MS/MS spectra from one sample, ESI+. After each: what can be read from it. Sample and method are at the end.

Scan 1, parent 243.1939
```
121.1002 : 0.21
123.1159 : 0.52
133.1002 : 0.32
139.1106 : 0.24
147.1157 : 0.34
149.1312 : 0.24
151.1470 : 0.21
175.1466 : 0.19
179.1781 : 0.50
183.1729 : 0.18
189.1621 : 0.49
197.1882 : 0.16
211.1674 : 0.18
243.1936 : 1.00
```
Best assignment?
Ion formula C14H27O3+; adduct and structure open. It comes off at 9.7 min.
Peak formulas, by exact mass: 243.1936: C14H27O3+ precursor | 211.1674: C13H23O2+ (loss of CH4O) | 197.1882: C13H25O+ (loss of CH2O2) | 189.1621: C14H21+ (loss of 3 H2O) | 183.1729: C12H23O+ (loss of C2H4O2) | 179.1781: C13H23+ (loss of CH2O2 + H2O) | 175.1466: C13H19+ (loss of CH8O3) | 151.1470: C11H19+ (loss of C3H8O3) | 149.1312: C11H17+ (loss of C3H10O3) | 147.1157: C11H15+ (loss of C3H12O3) | 139.1106: C9H15O+ | 133.1002: C10H13+ | 123.1159: C9H15+ | 121.1002: C9H13+

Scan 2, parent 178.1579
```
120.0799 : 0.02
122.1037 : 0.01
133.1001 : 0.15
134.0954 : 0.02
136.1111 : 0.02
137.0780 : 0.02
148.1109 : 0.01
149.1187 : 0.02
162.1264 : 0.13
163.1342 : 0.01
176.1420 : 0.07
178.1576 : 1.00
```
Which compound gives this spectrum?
Ion formula C12H20N+; adduct and structure open. Likely class: Benzene and substituted derivatives. It comes off at 9.7 min.
Peak formulas, by exact mass: 178.1576: C12H20N+ precursor | 162.1264: C11H16N+ (loss of CH4) | 149.1187: C10H15N+• | 148.1109: C10H14N+ (loss of C2H6) | 136.1111: C9H14N+ (loss of C3H6) | 134.0954: C9H12N+ (loss of C3H8) | 133.1001: C10H13+ (loss of C2H7N) | 120.0799: C8H10N+ (loss of C4H10)

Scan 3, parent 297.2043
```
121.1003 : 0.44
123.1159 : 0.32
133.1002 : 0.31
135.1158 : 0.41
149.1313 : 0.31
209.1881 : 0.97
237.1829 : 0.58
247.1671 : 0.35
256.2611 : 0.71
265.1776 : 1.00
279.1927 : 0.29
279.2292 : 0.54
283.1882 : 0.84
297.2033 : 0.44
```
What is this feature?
Ion formula C17H29O4+; adduct and structure open. It comes off at 9.8 min.
Peak formulas, by exact mass: 297.2033: C17H29O4+ precursor | 283.1882: C16H27O4+ (loss of CH2) | 279.1927: C17H27O3+ (loss of H2O) | 265.1776: C16H25O3+ (loss of CH4O) | 247.1671: C16H23O2+ (loss of CH6O2) | 237.1829: C15H25O2+ (loss of C2H4O2) | 209.1881: C14H25O+ (loss of C3H4O3) | 149.1313: C11H17+ | 135.1158: C10H15+ | 133.1002: C10H13+ | 123.1159: C9H15+ | 121.1003: C9H13+

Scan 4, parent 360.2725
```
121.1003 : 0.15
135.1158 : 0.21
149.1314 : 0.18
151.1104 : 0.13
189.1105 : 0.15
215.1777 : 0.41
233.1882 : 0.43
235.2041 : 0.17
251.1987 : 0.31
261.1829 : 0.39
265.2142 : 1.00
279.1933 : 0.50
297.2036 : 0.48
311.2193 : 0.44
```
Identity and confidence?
Likely formula C19H34O5 ([M+NH4]+, ion C19H38NO5+). It comes off at 9.8 min.
Peak formulas, by exact mass: 311.2193: C18H31O4+ (loss of CH7NO) | 297.2036: C17H29O4+ (loss of C2H9NO) | 279.1933: C17H27O3+ (loss of C2H11NO2) | 265.2142: C17H29O2+ (loss of C2H9NO3) | 261.1829: C17H25O2+ (loss of C2H13NO3) | 251.1987: C16H27O2+ | 235.2041: C16H27O+ | 233.1882: C16H25O+ | 215.1777: C16H23+ | 189.1105: C9H17O4+ | 151.1104: C10H15O+ | 149.1314: C11H17+ | 135.1158: C10H15+ | 121.1003: C9H13+

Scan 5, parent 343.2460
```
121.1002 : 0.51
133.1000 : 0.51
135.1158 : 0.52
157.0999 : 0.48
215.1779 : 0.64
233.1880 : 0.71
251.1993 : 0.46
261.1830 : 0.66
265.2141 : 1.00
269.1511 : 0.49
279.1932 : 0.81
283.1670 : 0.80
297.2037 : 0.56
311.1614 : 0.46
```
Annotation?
Likely formula C19H34O5 ([M+H]+, ion C19H35O5+). It comes off at 9.8 min.
Peak formulas, by exact mass: 297.2037: C17H29O4+ (loss of C2H6O) | 279.1932: C17H27O3+ (loss of C2H8O2) | 265.2141: C17H29O2+ (loss of C2H6O3) | 261.1830: C17H25O2+ (loss of C2H10O3) | 251.1993: C16H27O2+ (loss of C3H8O3) | 233.1880: C16H25O+ | 215.1779: C16H23+ | 157.0999: C12H13+ | 135.1158: C10H15+ | 133.1000: C10H13+ | 121.1002: C9H13+

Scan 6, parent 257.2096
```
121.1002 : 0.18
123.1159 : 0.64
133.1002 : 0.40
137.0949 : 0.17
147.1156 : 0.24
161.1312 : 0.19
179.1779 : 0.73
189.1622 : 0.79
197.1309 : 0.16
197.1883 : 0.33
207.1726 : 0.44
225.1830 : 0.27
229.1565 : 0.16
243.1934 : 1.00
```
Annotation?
Likely formula C15H28O3 ([M+H]+, ion C15H29O3+). It comes off at 9.8 min.
Peak formulas, by exact mass: 243.1934: C14H27O3+ (loss of CH2) | 225.1830: C14H25O2+ (loss of CH4O) | 207.1726: C14H23O+ (loss of CH6O2) | 197.1883: C13H25O+ (loss of C2H4O2) | 189.1622: C14H21+ (loss of CH8O3) | 179.1779: C13H23+ (loss of C2H6O3) | 161.1312: C12H17+ (loss of C3H12O3) | 137.0949: C9H13O+ | 133.1002: C10H13+ | 123.1159: C9H15+ | 121.1002: C9H13+

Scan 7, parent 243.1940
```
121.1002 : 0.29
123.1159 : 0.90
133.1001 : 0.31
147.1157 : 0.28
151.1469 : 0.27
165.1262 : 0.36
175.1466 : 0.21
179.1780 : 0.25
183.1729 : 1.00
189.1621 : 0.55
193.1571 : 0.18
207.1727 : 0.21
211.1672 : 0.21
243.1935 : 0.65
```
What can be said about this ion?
Ion formula C14H27O3+; adduct and structure open. It comes off at 9.8 min.
Peak formulas, by exact mass: 243.1935: C14H27O3+ precursor | 211.1672: C13H23O2+ (loss of CH4O) | 207.1727: C14H23O+ (loss of 2 H2O) | 193.1571: C13H21O+ (loss of CH6O2) | 189.1621: C14H21+ (loss of 3 H2O) | 183.1729: C12H23O+ (loss of C2H4O2) | 179.1780: C13H23+ (loss of CH2O2 + H2O) | 175.1466: C13H19+ (loss of CH8O3) | 165.1262: C11H17O+ (loss of C3H10O2) | 151.1469: C11H19+ (loss of C3H8O3) | 147.1157: C11H15+ (loss of C3H12O3) | 133.1001: C10H13+ | 123.1159: C9H15+ | 121.1002: C9H13+

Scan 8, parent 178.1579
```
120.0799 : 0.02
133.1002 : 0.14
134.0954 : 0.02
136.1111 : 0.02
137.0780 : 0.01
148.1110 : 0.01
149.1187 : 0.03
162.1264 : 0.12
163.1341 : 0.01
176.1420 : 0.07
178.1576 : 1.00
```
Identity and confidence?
Ion formula C12H20N+; adduct and structure open. Likely class: Benzene and substituted derivatives. It comes off at 9.8 min.
Peak formulas, by exact mass: 178.1576: C12H20N+ precursor | 162.1264: C11H16N+ (loss of CH4) | 149.1187: C10H15N+• | 148.1110: C10H14N+ (loss of C2H6) | 136.1111: C9H14N+ (loss of C3H6) | 134.0954: C9H12N+ (loss of C3H8) | 133.1002: C10H13+ (loss of C2H7N) | 120.0799: C8H10N+ (loss of C4H10)

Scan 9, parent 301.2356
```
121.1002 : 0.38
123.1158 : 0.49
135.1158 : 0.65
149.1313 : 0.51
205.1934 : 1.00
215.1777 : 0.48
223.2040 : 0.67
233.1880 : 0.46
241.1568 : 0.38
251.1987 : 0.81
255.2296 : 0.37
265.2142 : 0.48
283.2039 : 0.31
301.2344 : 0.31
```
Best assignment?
Likely formula C17H32O4 ([M+H]+, ion C17H33O4+). It comes off at 9.9 min.
Peak formulas, by exact mass: 301.2344: C17H33O4+ precursor | 265.2142: C17H29O2+ (loss of 2 H2O) | 255.2296: C16H31O2+ (loss of CH2O2) | 251.1987: C16H27O2+ (loss of CH6O2) | 233.1880: C16H25O+ (loss of CH8O3) | 223.2040: C15H27O+ (loss of C2H6O3) | 215.1777: C16H23+ (loss of CH10O4) | 205.1934: C15H25+ (loss of C2H8O4) | 149.1313: C11H17+ | 135.1158: C10H15+ | 123.1158: C9H15+ | 121.1002: C9H13+

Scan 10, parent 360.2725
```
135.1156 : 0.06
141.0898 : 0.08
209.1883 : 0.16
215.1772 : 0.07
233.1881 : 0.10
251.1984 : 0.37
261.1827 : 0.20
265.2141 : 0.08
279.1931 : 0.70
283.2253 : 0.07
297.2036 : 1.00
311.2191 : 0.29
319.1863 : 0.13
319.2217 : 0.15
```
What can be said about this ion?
Likely formula C19H34O5 ([M+NH4]+, ion C19H38NO5+). It comes off at 9.9 min.
Peak formulas, by exact mass: 311.2191: C18H31O4+ (loss of CH7NO) | 297.2036: C17H29O4+ (loss of C2H9NO) | 283.2253: C17H31O3+ (loss of C2H7NO2) | 279.1931: C17H27O3+ (loss of C2H11NO2) | 265.2141: C17H29O2+ (loss of C2H9NO3) | 261.1827: C17H25O2+ (loss of C2H13NO3) | 251.1984: C16H27O2+ | 233.1881: C16H25O+ | 215.1772: C16H23+ | 209.1883: C14H25O+ | 141.0898: C8H13O2+ | 135.1156: C10H15+

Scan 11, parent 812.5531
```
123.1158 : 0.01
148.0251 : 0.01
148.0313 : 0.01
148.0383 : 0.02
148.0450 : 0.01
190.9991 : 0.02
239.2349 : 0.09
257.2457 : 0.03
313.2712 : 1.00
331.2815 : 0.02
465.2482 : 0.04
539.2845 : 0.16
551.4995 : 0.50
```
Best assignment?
Head-group and chain ions give sulfoquinovosyldiacylglycerol: SQDG 16:0_16:0, C41H78O12S, [M+NH4]+. Branching and the place of the chain on the backbone are not determined. It comes off at 9.9 min.
Peak formulas, by exact mass: 551.4995: C35H67O4+ | 539.2845: C25H47O10S+ | 465.2482: C22H41O8S+ | 313.2712: C19H37O3+ | 239.2349: C16H31O+

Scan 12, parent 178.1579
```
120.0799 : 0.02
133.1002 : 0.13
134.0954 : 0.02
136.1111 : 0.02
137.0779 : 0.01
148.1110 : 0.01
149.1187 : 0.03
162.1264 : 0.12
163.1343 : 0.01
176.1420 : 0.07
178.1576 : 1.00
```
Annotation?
Likely formula C12H19N ([M+H]+, ion C12H20N+). Likely class: Benzene and substituted derivatives. It comes off at 9.9 min.
Candidates for C12H19N [M+H]+, with the chance of each: 2,6-Diisopropylaniline, CC(C)c1cccc(C(C)C)c1N (31%) | not listed (69%)
Peak formulas, by exact mass: 178.1576: C12H20N+ precursor | 163.1343: C11H17N+• | 162.1264: C11H16N+ (loss of CH4) | 149.1187: C10H15N+• | 148.1110: C10H14N+ (loss of C2H6) | 136.1111: C9H14N+ (loss of C3H6) | 134.0954: C9H12N+ (loss of C3H8) | 133.1002: C10H13+ (loss of C2H7N) | 120.0799: C8H10N+ (loss of C4H10)

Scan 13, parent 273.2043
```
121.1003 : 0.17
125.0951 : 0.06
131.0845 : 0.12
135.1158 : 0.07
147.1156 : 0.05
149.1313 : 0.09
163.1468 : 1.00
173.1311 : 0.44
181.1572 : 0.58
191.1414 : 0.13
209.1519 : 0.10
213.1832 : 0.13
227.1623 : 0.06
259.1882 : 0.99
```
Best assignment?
Likely formula C15H28O4 ([M+H]+, ion C15H29O4+). Likely class: Fatty Acyls. It comes off at 10.0 min.
Candidates for C15H28O4 [M+H]+, with the chance of each: Dimethyl brassylate, COC(=O)CCCCCCCCCCCC(=O)OC (15%) | not listed (85%)
Peak formulas, by exact mass: 259.1882: C14H27O4+ (loss of CH2) | 227.1623: C13H23O3+ (loss of C2H6O) | 213.1832: C13H25O2+ (loss of C2H4O2) | 209.1519: C13H21O2+ (loss of C2H8O2) | 191.1414: C13H19O+ (loss of C2H10O3) | 181.1572: C12H21O+ (loss of C3H8O3) | 173.1311: C13H17+ | 163.1468: C12H19+ | 149.1313: C11H17+ | 147.1156: C11H15+ | 135.1158: C10H15+ | 131.0845: C10H11+ | 125.0951: C8H13O+ | 121.1003: C9H13+

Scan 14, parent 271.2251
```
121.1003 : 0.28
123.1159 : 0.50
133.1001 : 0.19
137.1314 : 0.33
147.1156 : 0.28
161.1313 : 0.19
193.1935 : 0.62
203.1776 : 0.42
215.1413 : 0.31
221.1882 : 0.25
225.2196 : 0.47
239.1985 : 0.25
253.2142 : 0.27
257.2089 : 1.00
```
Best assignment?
Ion formula C16H31O3+; adduct and structure open. It comes off at 10.0 min.
Peak formulas, by exact mass: 257.2089: C15H29O3+ (loss of CH2) | 253.2142: C16H29O2+ (loss of H2O) | 239.1985: C15H27O2+ (loss of CH4O) | 225.2196: C15H29O+ (loss of CH2O2) | 221.1882: C15H25O+ (loss of CH6O2) | 203.1776: C15H23+ (loss of CH8O3) | 193.1935: C14H25+ (loss of C2H6O3) | 147.1156: C11H15+ | 137.1314: C10H17+ | 133.1001: C10H13+ | 123.1159: C9H15+ | 121.1003: C9H13+

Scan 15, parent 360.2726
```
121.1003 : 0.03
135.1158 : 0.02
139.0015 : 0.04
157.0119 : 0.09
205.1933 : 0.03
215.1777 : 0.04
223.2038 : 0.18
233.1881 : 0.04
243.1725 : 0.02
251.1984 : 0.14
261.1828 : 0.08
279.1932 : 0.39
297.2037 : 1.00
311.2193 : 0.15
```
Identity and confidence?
Likely formula C19H34O5 ([M+NH4]+, ion C19H38NO5+). It comes off at 10.0 min.
Peak formulas, by exact mass: 311.2193: C18H31O4+ (loss of CH7NO) | 297.2037: C17H29O4+ (loss of C2H9NO) | 279.1932: C17H27O3+ (loss of C2H11NO2) | 261.1828: C17H25O2+ (loss of C2H13NO3) | 251.1984: C16H27O2+ | 223.2038: C15H27O+

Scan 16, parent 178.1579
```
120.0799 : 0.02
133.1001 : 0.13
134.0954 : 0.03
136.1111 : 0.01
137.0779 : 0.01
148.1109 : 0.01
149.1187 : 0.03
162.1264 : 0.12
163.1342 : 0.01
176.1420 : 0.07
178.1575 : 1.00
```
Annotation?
Likely formula C12H19N ([M+H]+, ion C12H20N+). Likely class: Benzene and substituted derivatives. It comes off at 10.0 min.
Candidates for C12H19N [M+H]+, with the chance of each: 2,6-Diisopropylaniline, CC(C)c1cccc(C(C)C)c1N (31%) | not listed (69%)
Peak formulas, by exact mass: 178.1575: C12H20N+ precursor | 163.1342: C11H17N+• | 162.1264: C11H16N+ (loss of CH4) | 149.1187: C10H15N+• | 148.1109: C10H14N+ (loss of C2H6) | 136.1111: C9H14N+ (loss of C3H6) | 134.0954: C9H12N+ (loss of C3H8) | 133.1001: C10H13+ (loss of C2H7N) | 120.0799: C8H10N+ (loss of C4H10)

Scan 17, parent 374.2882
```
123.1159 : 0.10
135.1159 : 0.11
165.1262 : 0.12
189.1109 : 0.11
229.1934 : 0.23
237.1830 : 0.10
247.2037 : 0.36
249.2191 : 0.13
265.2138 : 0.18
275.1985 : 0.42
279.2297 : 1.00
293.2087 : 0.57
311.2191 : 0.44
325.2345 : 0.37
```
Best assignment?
Ion formula C20H40NO5+; adduct and structure open. It comes off at 10.1 min.
Peak formulas, by exact mass: 325.2345: C19H33O4+ (loss of CH7NO) | 311.2191: C18H31O4+ (loss of C2H9NO) | 293.2087: C18H29O3+ (loss of C2H11NO2) | 279.2297: C18H31O2+ (loss of C2H9NO3) | 275.1985: C18H27O2+ (loss of C2H13NO3) | 265.2138: C17H29O2+ | 249.2191: C17H29O+ | 247.2037: C17H27O+ | 229.1934: C17H25+ | 189.1109: C9H17O4+ | 165.1262: C11H17O+ | 135.1159: C10H15+ | 123.1159: C9H15+

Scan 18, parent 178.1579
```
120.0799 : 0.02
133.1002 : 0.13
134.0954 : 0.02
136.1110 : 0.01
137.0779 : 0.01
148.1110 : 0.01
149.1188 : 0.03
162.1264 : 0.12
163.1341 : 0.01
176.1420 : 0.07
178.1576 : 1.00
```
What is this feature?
Likely formula C12H19N ([M+H]+, ion C12H20N+). Likely class: Benzene and substituted derivatives. It comes off at 10.2 min.
Candidates for C12H19N [M+H]+, with the chance of each: 2,6-Diisopropylaniline, CC(C)c1cccc(C(C)C)c1N (31%) | not listed (69%)
Peak formulas, by exact mass: 178.1576: C12H20N+ precursor | 163.1341: C11H17N+• | 162.1264: C11H16N+ (loss of CH4) | 149.1188: C10H15N+• | 148.1110: C10H14N+ (loss of C2H6) | 136.1110: C9H14N+ (loss of C3H6) | 134.0954: C9H12N+ (loss of C3H8) | 133.1002: C10H13+ (loss of C2H7N) | 120.0799: C8H10N+ (loss of C4H10)

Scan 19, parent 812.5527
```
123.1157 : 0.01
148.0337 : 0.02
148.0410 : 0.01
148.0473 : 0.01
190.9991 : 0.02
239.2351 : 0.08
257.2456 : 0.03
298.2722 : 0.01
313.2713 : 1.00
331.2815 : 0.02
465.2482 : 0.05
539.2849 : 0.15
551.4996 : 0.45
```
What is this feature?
sulfoquinovosyldiacylglycerol; SQDG 16:0_16:0; C41H78O12S; [M+NH4]+. It comes off at 10.2 min.
Peak formulas, by exact mass: 551.4996: C35H67O4+ | 539.2849: C25H47O10S+ | 465.2482: C22H41O8S+ | 313.2713: C19H37O3+ | 239.2351: C16H31O+

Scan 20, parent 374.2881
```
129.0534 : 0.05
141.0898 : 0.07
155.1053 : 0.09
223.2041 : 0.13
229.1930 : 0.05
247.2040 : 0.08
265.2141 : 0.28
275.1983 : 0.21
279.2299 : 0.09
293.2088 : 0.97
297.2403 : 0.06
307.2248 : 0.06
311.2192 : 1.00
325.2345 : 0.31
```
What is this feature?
Likely formula C20H36O5 ([M+NH4]+, ion C20H40NO5+). It comes off at 10.2 min.
Peak formulas, by exact mass: 325.2345: C19H33O4+ (loss of CH7NO) | 311.2192: C18H31O4+ (loss of C2H9NO) | 307.2248: C19H31O3+ (loss of CH9NO2) | 297.2403: C18H33O3+ (loss of C2H7NO2) | 293.2088: C18H29O3+ (loss of C2H11NO2) | 279.2299: C18H31O2+ (loss of C2H9NO3) | 275.1983: C18H27O2+ (loss of C2H13NO3) | 265.2141: C17H29O2+ | 247.2040: C17H27O+ | 229.1930: C17H25+ | 223.2041: C15H27O+ | 155.1053: C9H15O2+ | 141.0898: C8H13O2+ | 129.0534: C6H9O3+

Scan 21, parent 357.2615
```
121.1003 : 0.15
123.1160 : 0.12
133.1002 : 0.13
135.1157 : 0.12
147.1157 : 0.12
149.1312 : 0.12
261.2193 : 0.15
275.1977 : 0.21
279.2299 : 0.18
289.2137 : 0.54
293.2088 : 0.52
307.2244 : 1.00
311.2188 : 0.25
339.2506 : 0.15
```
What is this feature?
Likely formula C20H36O5 ([M+H]+, ion C20H37O5+). It comes off at 10.2 min.
Peak formulas, by exact mass: 339.2506: C20H35O4+ (loss of H2O) | 311.2188: C18H31O4+ (loss of C2H6O) | 307.2244: C19H31O3+ (loss of CH6O2) | 293.2088: C18H29O3+ (loss of C2H8O2) | 289.2137: C19H29O2+ (loss of CH8O3) | 279.2299: C18H31O2+ (loss of C2H6O3) | 275.1977: C18H27O2+ (loss of C2H10O3) | 261.2193: C18H29O+ (loss of C2H8O4) | 149.1312: C11H17+ | 147.1157: C11H15+ | 135.1157: C10H15+ | 133.1002: C10H13+ | 123.1160: C9H15+ | 121.1003: C9H13+

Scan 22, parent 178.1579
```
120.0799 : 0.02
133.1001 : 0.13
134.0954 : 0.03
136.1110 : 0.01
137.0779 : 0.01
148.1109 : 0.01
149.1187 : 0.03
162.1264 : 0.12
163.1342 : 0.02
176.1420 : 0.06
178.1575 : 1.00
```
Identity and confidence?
Likely formula C12H19N ([M+H]+, ion C12H20N+). Likely class: Benzene and substituted derivatives. It comes off at 10.3 min.
Candidates for C12H19N [M+H]+, with the chance of each: 2,6-Diisopropylaniline, CC(C)c1cccc(C(C)C)c1N (31%) | not listed (69%)
Peak formulas, by exact mass: 178.1575: C12H20N+ precursor | 163.1342: C11H17N+• | 162.1264: C11H16N+ (loss of CH4) | 149.1187: C10H15N+• | 148.1109: C10H14N+ (loss of C2H6) | 136.1110: C9H14N+ (loss of C3H6) | 134.0954: C9H12N+ (loss of C3H8) | 133.1001: C10H13+ (loss of C2H7N) | 120.0799: C8H10N+ (loss of C4H10)

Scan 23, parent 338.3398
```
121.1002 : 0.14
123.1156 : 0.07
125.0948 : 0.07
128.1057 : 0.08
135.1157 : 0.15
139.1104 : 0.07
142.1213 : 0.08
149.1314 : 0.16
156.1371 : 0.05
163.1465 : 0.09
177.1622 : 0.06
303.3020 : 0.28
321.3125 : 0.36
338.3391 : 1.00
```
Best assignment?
[M+H]+ of C22H43NO. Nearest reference: FA 22:1 amide; the fit is partial. (fatty acid amide). It comes off at 10.3 min.
Peak formulas, by exact mass: 338.3391: C22H44NO+ precursor | 321.3125: C22H41O+ (loss of NH3) | 303.3020: C22H39+ (loss of H2O + NH3) | 177.1622: C13H21+ | 163.1465: C12H19+ | 156.1371: C9H18NO+ | 149.1314: C11H17+ | 142.1213: C8H16NO+ | 139.1104: C9H15O+ | 135.1157: C10H15+ | 128.1057: C7H14NO+ | 123.1156: C9H15+ | 121.1002: C9H13+

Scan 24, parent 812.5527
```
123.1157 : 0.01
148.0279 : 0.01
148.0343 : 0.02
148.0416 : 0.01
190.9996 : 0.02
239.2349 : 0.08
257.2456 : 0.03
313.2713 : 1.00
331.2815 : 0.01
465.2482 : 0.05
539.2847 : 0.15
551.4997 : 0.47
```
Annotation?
SQDG 16:0_16:0, C41H78O12S, [M+NH4]+; sulfoquinovosyldiacylglycerol by its class-specific fragments. It comes off at 10.3 min.
Peak formulas, by exact mass: 551.4997: C35H67O4+ | 539.2847: C25H47O10S+ | 465.2482: C22H41O8S+ | 313.2713: C19H37O3+ | 239.2349: C16H31O+

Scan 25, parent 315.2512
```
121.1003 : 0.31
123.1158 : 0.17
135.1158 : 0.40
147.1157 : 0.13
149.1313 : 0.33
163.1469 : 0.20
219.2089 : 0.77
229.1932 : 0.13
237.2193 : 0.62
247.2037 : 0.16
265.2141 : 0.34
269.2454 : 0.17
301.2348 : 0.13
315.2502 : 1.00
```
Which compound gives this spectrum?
Likely formula C18H34O4 ([M+H]+, ion C18H35O4+). It comes off at 10.3 min.
Peak formulas, by exact mass: 315.2502: C18H35O4+ precursor | 301.2348: C17H33O4+ (loss of CH2) | 269.2454: C17H33O2+ (loss of CH2O2) | 265.2141: C17H29O2+ (loss of CH6O2) | 247.2037: C17H27O+ (loss of CH8O3) | 237.2193: C16H29O+ (loss of C2H6O3) | 229.1932: C17H25+ (loss of CH10O4) | 219.2089: C16H27+ (loss of C2H8O4) | 163.1469: C12H19+ | 149.1313: C11H17+ | 147.1157: C11H15+ | 135.1158: C10H15+ | 123.1158: C9H15+ | 121.1003: C9H13+

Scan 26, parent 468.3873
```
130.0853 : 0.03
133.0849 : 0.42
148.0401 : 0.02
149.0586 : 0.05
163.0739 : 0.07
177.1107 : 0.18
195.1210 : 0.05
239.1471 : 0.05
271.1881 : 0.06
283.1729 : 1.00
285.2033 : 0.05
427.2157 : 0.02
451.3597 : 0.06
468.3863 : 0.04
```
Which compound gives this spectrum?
Likely formula C24H50O7 ([M+NH4]+, ion C24H54NO7+). Likely class: Organooxygen compounds. It comes off at 10.3 min.
Candidates for C24H50O7 [M+NH4]+, with the chance of each: Hexaethylene glycol monododecyl ether, CCCCCCCCCCCCOCCOCCOCCOCCOCCOCCO (30%) | CCCCCCCCCCC(C)OCCOCCOCCOCCOCCOCCO (in silico) (7%) | CC(C)CC(C)CC(CC(C)C)OCCOCCOCCOCCOCCOCCO (7%) | not listed (56%)
Peak formulas, by exact mass: 468.3863: C24H54NO7+ precursor | 451.3597: C24H51O7+ (loss of NH3) | 283.1729: C12H27O7+ | 239.1471: C10H23O6+ | 195.1210: C8H19O5+ | 163.0739: C10H11O2+ | 149.0586: C9H9O2+

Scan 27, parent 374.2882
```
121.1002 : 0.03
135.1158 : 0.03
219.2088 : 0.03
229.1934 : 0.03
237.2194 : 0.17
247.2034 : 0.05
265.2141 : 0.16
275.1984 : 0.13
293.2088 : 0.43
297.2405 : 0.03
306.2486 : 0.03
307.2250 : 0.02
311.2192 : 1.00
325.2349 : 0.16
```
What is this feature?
Likely formula C20H36O5 ([M+NH4]+, ion C20H40NO5+). It comes off at 10.3 min.
Peak formulas, by exact mass: 325.2349: C19H33O4+ (loss of CH7NO) | 311.2192: C18H31O4+ (loss of C2H9NO) | 293.2088: C18H29O3+ (loss of C2H11NO2) | 275.1984: C18H27O2+ (loss of C2H13NO3) | 265.2141: C17H29O2+ | 247.2034: C17H27O+ | 237.2194: C16H29O+

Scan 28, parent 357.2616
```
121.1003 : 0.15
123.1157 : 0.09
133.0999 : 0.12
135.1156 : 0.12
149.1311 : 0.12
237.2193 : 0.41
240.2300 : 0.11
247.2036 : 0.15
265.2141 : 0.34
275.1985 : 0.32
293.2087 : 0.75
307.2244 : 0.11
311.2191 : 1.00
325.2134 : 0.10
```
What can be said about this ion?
Likely formula C20H36O5 ([M+H]+, ion C20H37O5+). It comes off at 10.3 min.
Peak formulas, by exact mass: 311.2191: C18H31O4+ (loss of C2H6O) | 307.2244: C19H31O3+ (loss of CH6O2) | 293.2087: C18H29O3+ (loss of C2H8O2) | 275.1985: C18H27O2+ (loss of C2H10O3) | 265.2141: C17H29O2+ (loss of C3H8O3) | 247.2036: C17H27O+ | 237.2193: C16H29O+ | 149.1311: C11H17+ | 135.1156: C10H15+ | 133.0999: C10H13+ | 123.1157: C9H15+ | 121.1003: C9H13+

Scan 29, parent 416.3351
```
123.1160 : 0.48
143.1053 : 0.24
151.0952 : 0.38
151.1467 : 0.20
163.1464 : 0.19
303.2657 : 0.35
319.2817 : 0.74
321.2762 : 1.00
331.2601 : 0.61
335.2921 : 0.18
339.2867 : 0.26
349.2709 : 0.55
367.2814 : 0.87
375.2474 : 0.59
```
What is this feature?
Likely formula C23H42O5 ([M+NH4]+, ion C23H46NO5+). It comes off at 10.3 min.
Peak formulas, by exact mass: 367.2814: C22H39O4+ (loss of CH7NO) | 349.2709: C22H37O3+ (loss of CH9NO2) | 339.2867: C21H39O3+ (loss of C2H7NO2) | 335.2921: C22H39O2+ (loss of CH7NO3) | 331.2601: C22H35O2+ (loss of CH11NO3) | 321.2762: C21H37O2+ (loss of C2H9NO3) | 319.2817: C18H39O4+ (loss of C5H7NO) | 303.2657: C21H35O+ | 163.1464: C12H19+ | 151.1467: C11H19+ | 151.0952: C6H15O4+ | 143.1053: C8H15O2+ | 123.1160: C9H15+

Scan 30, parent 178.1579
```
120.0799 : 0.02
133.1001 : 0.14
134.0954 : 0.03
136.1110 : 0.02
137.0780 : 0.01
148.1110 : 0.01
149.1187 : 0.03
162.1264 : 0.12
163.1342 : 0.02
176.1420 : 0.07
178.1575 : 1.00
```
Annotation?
Likely formula C12H19N ([M+H]+, ion C12H20N+). Likely class: Benzene and substituted derivatives. It comes off at 10.3 min.
Candidates for C12H19N [M+H]+, with the chance of each: 2,6-Diisopropylaniline, CC(C)c1cccc(C(C)C)c1N (31%) | not listed (69%)
Peak formulas, by exact mass: 178.1575: C12H20N+ precursor | 163.1342: C11H17N+• | 162.1264: C11H16N+ (loss of CH4) | 149.1187: C10H15N+• | 148.1110: C10H14N+ (loss of C2H6) | 136.1110: C9H14N+ (loss of C3H6) | 134.0954: C9H12N+ (loss of C3H8) | 133.1001: C10H13+ (loss of C2H7N) | 120.0799: C8H10N+ (loss of C4H10)

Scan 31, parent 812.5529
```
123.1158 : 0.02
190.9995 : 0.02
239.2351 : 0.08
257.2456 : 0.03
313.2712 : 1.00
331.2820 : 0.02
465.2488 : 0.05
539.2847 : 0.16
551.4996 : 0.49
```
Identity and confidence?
Level 3: SQDG 16:0_16:0 | C41H78O12S | [M+NH4]+. Branching and the place of the chain on the backbone are not determined. It comes off at 10.4 min.
Peak formulas, by exact mass: 551.4996: C35H67O4+ | 539.2847: C25H47O10S+ | 465.2488: C22H41O8S+ | 313.2712: C19H37O3+ | 239.2351: C16H31O+

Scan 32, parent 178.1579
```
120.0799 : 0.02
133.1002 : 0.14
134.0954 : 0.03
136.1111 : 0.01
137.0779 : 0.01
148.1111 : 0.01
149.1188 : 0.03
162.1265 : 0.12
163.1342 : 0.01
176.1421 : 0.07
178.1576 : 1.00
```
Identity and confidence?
Likely formula C12H19N ([M+H]+, ion C12H20N+). Likely class: Benzene and substituted derivatives. It comes off at 10.5 min.
Candidates for C12H19N [M+H]+, with the chance of each: 2,6-Diisopropylaniline, CC(C)c1cccc(C(C)C)c1N (31%) | not listed (69%)
Peak formulas, by exact mass: 178.1576: C12H20N+ precursor | 163.1342: C11H17N+• | 162.1265: C11H16N+ (loss of CH4) | 149.1188: C10H15N+• | 148.1111: C10H14N+ (loss of C2H6) | 136.1111: C9H14N+ (loss of C3H6) | 134.0954: C9H12N+ (loss of C3H8) | 133.1002: C10H13+ (loss of C2H7N) | 120.0799: C8H10N+ (loss of C4H10)

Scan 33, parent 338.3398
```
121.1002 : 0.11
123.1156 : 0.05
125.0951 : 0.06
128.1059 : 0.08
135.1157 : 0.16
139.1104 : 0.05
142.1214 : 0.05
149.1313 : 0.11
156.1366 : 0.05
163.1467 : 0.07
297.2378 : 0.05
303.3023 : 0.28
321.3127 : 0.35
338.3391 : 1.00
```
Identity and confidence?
[M+H]+ of C22H43NO. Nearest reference: FA 22:1 amide; the fit is partial. Belongs to fatty acid amide. It comes off at 10.5 min.
Peak formulas, by exact mass: 338.3391: C22H44NO+ precursor | 321.3127: C22H41O+ (loss of NH3) | 303.3023: C22H39+ (loss of H2O + NH3) | 163.1467: C12H19+ | 156.1366: C9H18NO+ | 149.1313: C11H17+ | 142.1214: C8H16NO+ | 139.1104: C9H15O+ | 135.1157: C10H15+ | 128.1059: C7H14NO+ | 123.1156: C9H15+ | 121.1002: C9H13+

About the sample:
Listed for the study as a whole: Synechococcus, environmental samples
Instrument: Orbitrap Fusion
Preparation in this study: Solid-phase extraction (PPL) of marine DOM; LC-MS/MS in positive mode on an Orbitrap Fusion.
Method: positive mode MS2, Orbitrap Fusion
Material: marine DOM (PPL extract)
Project: DOM Interlab-LCMS 2021 - lab20
